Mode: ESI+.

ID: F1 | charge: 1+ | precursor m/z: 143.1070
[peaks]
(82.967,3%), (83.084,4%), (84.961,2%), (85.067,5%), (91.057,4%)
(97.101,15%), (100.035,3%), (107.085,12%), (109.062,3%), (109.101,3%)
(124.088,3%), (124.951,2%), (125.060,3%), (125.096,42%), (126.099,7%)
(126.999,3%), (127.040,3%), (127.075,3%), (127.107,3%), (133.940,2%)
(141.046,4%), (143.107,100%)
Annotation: Ion formula C8H15O2+; adduct and structure open. (p = 1.00). tR 85 s.
Assigned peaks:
- m/z 143.107 C8H15O2+ (precursor)
- m/z 127.075 C7H11O2+ (CH4 lost)
- m/z 125.096 C8H13O+ (H2O lost)
- m/z 107.085 C8H11+ (2 H2O lost)
- m/z 97.101 C7H13+ (CH2O2 lost)
Possible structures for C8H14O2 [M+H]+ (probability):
- gamma-Octanolactone, CCCCC1CCC(=O)O1, p=0.24
- CCCC1CCCC(=O)O1, p=0.09
- 4,6-dimethyloxepan-2-one, CC1COC(=O)CC(C)C1, p=0.08
- other, p=0.59

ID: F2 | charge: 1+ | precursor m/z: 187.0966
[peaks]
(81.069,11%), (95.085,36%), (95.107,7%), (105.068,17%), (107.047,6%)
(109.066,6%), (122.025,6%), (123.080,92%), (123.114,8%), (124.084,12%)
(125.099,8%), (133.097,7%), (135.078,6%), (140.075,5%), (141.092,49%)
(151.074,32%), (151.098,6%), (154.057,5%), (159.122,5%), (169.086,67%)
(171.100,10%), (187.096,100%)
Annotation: Ion C9H15O4+, likely [M+H]+ of C9H14O4; structure open. (p = 0.93). tR 146 s.
Assigned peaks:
- m/z 187.096 C9H15O4+ (precursor)
- m/z 169.086 C9H13O3+ (H2O lost)
- m/z 141.092 C8H13O2+ (CH2O2 lost)
- m/z 123.080 C8H11O+ (CH2O2 + H2O lost)
- m/z 95.085 C7H11+ (C2H4O4 lost)
- m/z 81.069 C6H9+ (C3H6O4 lost)
Possible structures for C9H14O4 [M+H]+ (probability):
- 3-(7-oxooxepan-2-yl)propanoic acid, O=C(O)CCC1CCCCC(=O)O1, p=0.06
- other, p=0.94

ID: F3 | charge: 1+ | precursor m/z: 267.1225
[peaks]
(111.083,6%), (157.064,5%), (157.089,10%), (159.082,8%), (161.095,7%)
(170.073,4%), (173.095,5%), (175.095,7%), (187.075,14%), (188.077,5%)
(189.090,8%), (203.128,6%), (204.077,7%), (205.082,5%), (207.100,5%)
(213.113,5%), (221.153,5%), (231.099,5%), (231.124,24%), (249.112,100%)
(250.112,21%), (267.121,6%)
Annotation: Ion formula C14H19O5+; adduct and structure open. (p = 1.00). tR 157 s.
Assigned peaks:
- m/z 267.121 C14H19O5+ (precursor)
- m/z 249.112 C14H17O4+ (H2O lost)
- m/z 213.113 C11H17O4+ (C3H2O lost)
- m/z 207.100 C12H15O3+ (C2H4O2 lost)
- m/z 189.090 C12H13O2+ (C2H6O3 lost)
- m/z 187.075 C12H11O2+ (C2H8O3 lost)
- m/z 175.095 C8H15O4+ (C6H4O lost)
- m/z 161.095 C11H13O+ (C3H6O4 lost)
- m/z 157.064 C11H9O+ (C3H10O4 lost)

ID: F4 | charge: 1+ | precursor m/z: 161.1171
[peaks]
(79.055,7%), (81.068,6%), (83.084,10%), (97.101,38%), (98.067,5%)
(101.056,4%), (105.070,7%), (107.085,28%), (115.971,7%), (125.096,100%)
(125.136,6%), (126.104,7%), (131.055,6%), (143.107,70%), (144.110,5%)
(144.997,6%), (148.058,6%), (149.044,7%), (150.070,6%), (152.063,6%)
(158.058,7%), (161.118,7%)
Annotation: Ion C8H17O3+, likely [M+H]+ of C8H16O3; structure open. (p = 0.96). tR 164 s.
Assigned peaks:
- m/z 161.118 C8H17O3+ (precursor)
- m/z 143.107 C8H15O2+ (H2O lost)
- m/z 125.096 C8H13O+ (2 H2O lost)
- m/z 107.085 C8H11+ (3 H2O lost)
- m/z 97.101 C7H13+ (CH2O2 + H2O lost)
Possible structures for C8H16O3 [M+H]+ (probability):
- 3-Hydroxyoctanoic acid, CCCCCC(O)CC(=O)O, p=0.26
- 8-Hydroxyoctanoic acid, O=C(O)CCCCCCCO, p=0.18
- 7-Hydroxyoctanoic acid, CC(O)CCCCCC(=O)O, p=0.10
- other, p=0.46

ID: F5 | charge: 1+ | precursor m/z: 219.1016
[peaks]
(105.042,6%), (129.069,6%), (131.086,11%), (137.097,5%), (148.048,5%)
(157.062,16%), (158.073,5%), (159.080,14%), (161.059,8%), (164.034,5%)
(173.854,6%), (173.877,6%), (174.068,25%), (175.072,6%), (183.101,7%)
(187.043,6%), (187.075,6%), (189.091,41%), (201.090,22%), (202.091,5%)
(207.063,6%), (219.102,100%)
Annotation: Ion formula C13H15O3+; adduct and structure open. (p = 0.99). tR 166 s.
Assigned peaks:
- m/z 219.102 C13H15O3+ (precursor)
- m/z 201.090 C13H13O2+ (H2O lost)
- m/z 189.091 C12H13O2+ (CH2O lost)
- m/z 187.075 C12H11O2+ (CH4O lost)
- m/z 174.068 C11H10O2+•
- m/z 161.059 C10H9O2+ (C3H6O lost)
- m/z 159.080 C11H11O+ (C2H4O2 lost)
- m/z 158.073 C11H10O+•
- m/z 137.097 C9H13O+ (C4H2O2 lost)
- m/z 131.086 C10H11+ (C3H4O3 lost)
Possible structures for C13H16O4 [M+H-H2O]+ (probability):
- CC(=O)c1ccc2c(c1)C(O)C(C(C)(C)O)O2, p=0.19
- other, p=0.81

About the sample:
Sample origin: Homo sapiens
Instrument: maXis
Preparation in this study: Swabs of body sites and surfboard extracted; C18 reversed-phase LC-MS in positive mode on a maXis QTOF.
This injection: method: C18 reversed phase, positive mode, maXis; material: skin swab: Head
Data set: Surferbiome Ireland
